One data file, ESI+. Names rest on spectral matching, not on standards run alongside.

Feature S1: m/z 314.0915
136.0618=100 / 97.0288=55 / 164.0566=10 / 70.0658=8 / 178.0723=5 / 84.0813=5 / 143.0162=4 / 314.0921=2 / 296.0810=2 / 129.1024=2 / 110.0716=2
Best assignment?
Putatively 5'-Deoxy-5'-(methylsulfinyl)adenosine (C11H15N5O4S, [M+H]+): CS(=O)CC1OC(n2cnc3c(N)ncnc32)C(O)C1O. Collision energy 35.
Annotated peaks: 70.0658: C4H8N+; 97.0288: C5H5O2+; 136.0618: C5H6N5+ protonated adenine; 143.0162: C6H7O2S+; 164.0566: C6H6N5O+; 178.0723: C7H8N5O+; 314.0921: C11H16N5O4S+ (precursor)

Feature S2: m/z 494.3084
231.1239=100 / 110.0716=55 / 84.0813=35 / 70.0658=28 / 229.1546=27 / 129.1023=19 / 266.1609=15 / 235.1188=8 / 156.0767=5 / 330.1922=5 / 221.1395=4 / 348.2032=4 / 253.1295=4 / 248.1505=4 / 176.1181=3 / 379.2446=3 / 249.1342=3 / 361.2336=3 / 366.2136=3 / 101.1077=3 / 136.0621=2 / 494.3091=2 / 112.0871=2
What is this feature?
Likely formula C23H39N7O5 ([M+H]+, ion C23H40N7O5+). Class: Polypeptides. Estimated probability 1.00. Collision energy 35.
Annotated peaks: 70.0658: C4H8N+; 84.0813: C5H10N+; 110.0716: C5H8N3+; 129.1023: C6H13N2O+; 156.0767: C6H10N3O2+; 229.1546: C11H21N2O3+; 235.1188: C11H15N4O2+; 266.1609: C12H20N5O2+; 330.1922: C17H24N5O2+; 494.3091: C23H40N7O5+ (precursor)

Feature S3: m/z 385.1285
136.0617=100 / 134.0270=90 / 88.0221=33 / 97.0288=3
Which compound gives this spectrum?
S-adenosylhomocysteine, C14H20N6O5S, [M+H]+, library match (level 2). SMILES Nc1ncnc2c1ncn2C1OC(CSCCC(N)C(=O)O)C(O)C1O. Compound class: Nucleosides, nucleotides, and analogues / 5-deoxyribonucleosides. Collision energy 35.
Annotated peaks: 88.0221: C3H6NS+; 97.0288: C5H5O2+; 134.0270: C4H8NO2S+; 136.0617: C5H6N5+ protonated adenine

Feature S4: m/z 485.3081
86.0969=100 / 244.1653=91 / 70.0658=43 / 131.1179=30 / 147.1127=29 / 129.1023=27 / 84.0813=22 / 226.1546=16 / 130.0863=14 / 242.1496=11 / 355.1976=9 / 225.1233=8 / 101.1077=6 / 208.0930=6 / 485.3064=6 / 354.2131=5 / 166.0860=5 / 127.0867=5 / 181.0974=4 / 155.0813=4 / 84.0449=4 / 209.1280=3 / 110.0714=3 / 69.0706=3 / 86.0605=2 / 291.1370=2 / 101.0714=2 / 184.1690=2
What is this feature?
Likely formula C22H40N6O6 ([M+H]+, ion C22H41N6O6+). Class: Polypeptides. Estimated probability 0.97. Collision energy 35.
Ranked candidates for C22H40N6O6 [M+H]+: 0.17 CCC(C)C(N)C(=O)NC(CCC(N)=O)C(=O)N1CCCC1C(=O)NC(CCCCN)C(=O)O (in silico); 0.03 CC(C)CC(N)C(=O)NC(CCC(N)=O)C(=O)N1CCCC1C(=O)NC(CCCCN)C(=O)O (in silico); 0.80 other
Annotated peaks: 70.0658: C4H8N+; 84.0813: C5H10N+; 86.0969: C5H12N+; 101.1077: C5H13N2+; 127.0867: C6H11N2O+; 129.1023: C6H13N2O+; 130.0863: C6H12NO2+; 131.1179: C6H15N2O+; 147.1127: C6H15N2O2+; 166.0860: C9H12NO2+; 208.0930: C6H14N3O5+; 225.1233: C11H17N2O3+; 226.1546: C11H20N3O2+; 242.1496: C11H20N3O3+; 244.1653: C11H22N3O3+; 354.2131: C16H28N5O4+; 355.1976: C16H27N4O5+; 485.3064: C22H41N6O6+ (precursor)

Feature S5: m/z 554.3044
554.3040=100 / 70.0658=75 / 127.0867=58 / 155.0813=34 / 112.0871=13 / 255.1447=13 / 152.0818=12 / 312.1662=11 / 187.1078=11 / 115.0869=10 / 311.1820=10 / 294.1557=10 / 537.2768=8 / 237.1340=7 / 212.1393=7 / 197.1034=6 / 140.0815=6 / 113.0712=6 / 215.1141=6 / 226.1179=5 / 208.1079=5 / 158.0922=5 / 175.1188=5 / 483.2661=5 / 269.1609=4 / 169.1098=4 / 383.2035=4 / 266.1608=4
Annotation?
Likely formula C23H39N9O7 ([M+H]+, ion C23H40N9O7+). Estimated probability 0.95. Collision energy 35.
Ranked candidates for C23H39N9O7 [M+H]+: 0.14 CC(NC(=O)C1CCCN1C(=O)CN)C(=O)NCC(=O)N1CCCC1C(=O)NC(CCCN=C(N)N)C(=O)O; 0.86 other
Annotated peaks: 70.0658: C4H8N+; 112.0871: C5H10N3+; 113.0712: C5H9N2O+; 115.0869: C5H11N2O+; 127.0867: C6H11N2O+; 140.0815: C6H10N3O+; 152.0818: C7H10N3O+; 155.0813: C7H11N2O2+; 158.0922: C6H12N3O2+; 175.1188: C6H15N4O2+; 187.1078: C8H15N2O3+; 197.1034: C8H13N4O2+; 208.1079: C10H14N3O2+; 212.1393: C10H18N3O2+; 215.1141: C8H15N4O3+; 269.1609: C12H21N4O3+; 311.1820: C12H27N2O7+; 312.1662: C13H22N5O4+; 383.2035: C16H27N6O5+; 554.3040: C23H40N9O7+ (precursor)

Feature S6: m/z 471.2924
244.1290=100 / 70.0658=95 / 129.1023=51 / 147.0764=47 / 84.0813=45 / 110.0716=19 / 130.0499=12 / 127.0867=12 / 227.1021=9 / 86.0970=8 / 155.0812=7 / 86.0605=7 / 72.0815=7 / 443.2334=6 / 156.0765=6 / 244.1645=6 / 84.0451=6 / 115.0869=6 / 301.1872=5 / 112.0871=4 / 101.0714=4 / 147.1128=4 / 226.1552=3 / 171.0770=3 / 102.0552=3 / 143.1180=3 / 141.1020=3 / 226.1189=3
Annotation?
Likely formula C21H38N6O6 ([M+H]+, ion C21H39N6O6+). Class: Carboxylic acids and derivatives. Estimated probability 0.98. Collision energy 35.
Ranked candidates for C21H38N6O6 [M+H]+: 0.21 CC(C)C(NC(=O)C(N)CCCCN)C(=O)N1CCCC1C(=O)NC(CCC(N)=O)C(=O)O (in silico); 0.79 other
Annotated peaks: 70.0658: C4H8N+; 72.0815: C4H10N+; 84.0451: C4H6NO+; 84.0813: C5H10N+; 86.0605: C4H8NO+; 86.0970: C5H12N+; 101.0714: C4H9N2O+; 110.0716: C5H8N3+; 112.0871: C5H10N3+; 115.0869: C5H11N2O+; 127.0867: C6H11N2O+; 129.1023: C6H13N2O+; 130.0499: C5H8NO3+; 147.0764: C5H11N2O3+; 155.0812: C7H11N2O2+; 156.0765: C6H10N3O2+; 227.1021: C10H15N2O4+; 244.1290: C10H18N3O4+; 301.1872: C13H25N4O4+

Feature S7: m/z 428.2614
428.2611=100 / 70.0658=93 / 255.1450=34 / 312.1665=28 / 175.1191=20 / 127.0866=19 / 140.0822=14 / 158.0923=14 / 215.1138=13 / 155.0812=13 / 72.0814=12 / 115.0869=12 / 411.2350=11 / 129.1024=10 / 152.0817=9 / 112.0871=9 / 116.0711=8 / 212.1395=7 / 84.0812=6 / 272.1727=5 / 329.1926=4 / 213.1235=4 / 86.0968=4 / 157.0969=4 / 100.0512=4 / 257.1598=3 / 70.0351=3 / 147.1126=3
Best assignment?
Likely formula C18H33N7O5 ([M+H]+, ion C18H34N7O5+). Estimated probability 0.96. Collision energy 35.
Annotated peaks: 70.0658: C4H8N+; 72.0814: C4H10N+; 84.0812: C5H10N+; 86.0968: C5H12N+; 112.0871: C5H10N3+; 115.0869: C5H11N2O+; 116.0711: C5H10NO2+; 127.0866: C6H11N2O+; 129.1024: C6H13N2O+; 140.0822: C6H10N3O+; 152.0817: C7H10N3O+; 155.0812: C7H11N2O2+; 158.0923: C6H12N3O2+; 175.1191: C6H15N4O2+; 212.1395: C10H18N3O2+; 213.1235: C10H17N2O3+; 215.1138: C8H15N4O3+; 255.1450: C11H19N4O3+; 272.1727: C11H22N5O3+; 312.1665: C13H22N5O4+; 329.1926: C13H25N6O4+ (loss of C5H9NO); 411.2350: C18H31N6O5+ (loss of NH3); 428.2611: C18H34N7O5+ (precursor)

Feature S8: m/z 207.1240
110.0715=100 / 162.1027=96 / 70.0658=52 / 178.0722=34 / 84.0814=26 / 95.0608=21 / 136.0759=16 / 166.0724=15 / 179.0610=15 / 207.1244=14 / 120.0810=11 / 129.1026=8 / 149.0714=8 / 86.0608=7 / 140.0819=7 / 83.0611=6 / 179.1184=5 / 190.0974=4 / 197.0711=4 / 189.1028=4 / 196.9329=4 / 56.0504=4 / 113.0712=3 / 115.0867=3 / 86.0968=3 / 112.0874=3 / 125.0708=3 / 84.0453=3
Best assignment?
Composition C10H15N4O+; not identified further. Estimated probability 0.98. Collision energy 35.
Annotated peaks: 70.0658: C4H8N+; 83.0611: C4H7N2+; 84.0814: C5H10N+; 86.0608: C4H8NO+; 95.0608: C5H7N2+; 110.0715: C5H8N3+ (loss of C5H7NO); 120.0810: C8H10N+ (loss of C2H5N3O); 129.1026: C6H13N2O+ (loss of C4H2N2); 136.0759: C8H10NO+ (loss of C2H5N3); 140.0819: C6H10N3O+ (loss of C4H5N); 149.0714: C8H9N2O+ (loss of C2H6N2); 162.1027: C9H12N3+ (loss of CH3NO); 190.0974: C10H12N3O+ (loss of NH3); 207.1244: C10H15N4O+ (precursor)

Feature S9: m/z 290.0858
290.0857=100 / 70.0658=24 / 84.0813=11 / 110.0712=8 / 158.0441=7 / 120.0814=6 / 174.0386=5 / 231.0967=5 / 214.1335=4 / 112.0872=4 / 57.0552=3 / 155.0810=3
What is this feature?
Composition C10H13N5NaO4+; not identified further. This ion alone may not settle the call. Estimated probability 0.95. Collision energy 35.
Annotated peaks: 70.0658: C4H8N+; 84.0813: C5H10N+; 110.0712: C5H8N3+; 112.0872: C5H10N3+; 120.0814: C8H10N+; 155.0810: C7H11N2O2+; 158.0441: C5H5N5Na+; 174.0386: C5H5N5NaO+; 290.0857: C10H13N5NaO4+ (precursor)

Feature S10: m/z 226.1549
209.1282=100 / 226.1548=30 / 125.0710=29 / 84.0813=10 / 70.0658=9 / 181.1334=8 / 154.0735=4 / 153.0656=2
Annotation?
Composition C11H20N3O2+; not identified further. Class: Carboxylic acids and derivatives. Estimated probability 0.99. Possibly an in-source product of S4. Collision energy 35.
Annotated peaks: 70.0658: C4H8N+; 84.0813: C5H10N+; 125.0710: C6H9N2O+; 181.1334: C10H17N2O+ (loss of CH3NO); 209.1282: C11H17N2O2+ (loss of NH3); 226.1548: C11H20N3O2+ (precursor)

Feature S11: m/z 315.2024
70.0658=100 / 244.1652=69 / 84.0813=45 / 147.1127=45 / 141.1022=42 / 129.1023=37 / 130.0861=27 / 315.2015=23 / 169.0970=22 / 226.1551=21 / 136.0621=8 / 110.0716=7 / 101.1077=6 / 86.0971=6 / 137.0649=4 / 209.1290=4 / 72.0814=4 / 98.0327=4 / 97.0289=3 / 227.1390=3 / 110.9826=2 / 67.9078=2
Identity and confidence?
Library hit: alanylprolyllysine; C14H26N4O4; [M+H]+; C(CCCCN)(NC(=O)C1CCCN1C(=O)C(C)N)C(=O)O. Belongs to Organic Polymers / Polypeptides. Collision energy 35.
Annotated peaks: 70.0658: C4H8N+ pyrrolinium (proline/pyrrolidine immonium); 84.0813: C5H10N+; 101.1077: C5H13N2+; 129.1023: C6H13N2O+; 130.0861: C6H12NO2+; 141.1022: C7H13N2O+; 147.1127: C6H15N2O2+; 169.0970: C8H13N2O2+; 209.1290: C11H17N2O2+; 226.1551: C11H20N3O2+ (loss of C3H7NO2); 227.1390: C11H19N2O3+ (loss of C3H8N2O); 244.1652: C11H22N3O3+ (loss of C3H5NO); 315.2015: C14H27N4O4+ (precursor)

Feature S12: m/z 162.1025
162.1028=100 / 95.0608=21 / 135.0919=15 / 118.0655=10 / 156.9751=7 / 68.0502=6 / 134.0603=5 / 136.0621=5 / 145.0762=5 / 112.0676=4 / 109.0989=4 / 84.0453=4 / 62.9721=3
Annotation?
Likely formula C9H11N3 ([M+H]+, ion C9H12N3+). Estimated probability 0.95. Collision energy 35.
Annotated peaks: 68.0502: C4H6N+ (loss of C5H6N2); 95.0608: C5H7N2+ (loss of C4H5N); 118.0655: C8H8N+ (loss of CH4N2); 135.0919: C8H11N2+ (loss of HCN); 145.0762: C9H9N2+ (loss of NH3); 162.1028: C9H12N3+ (precursor)
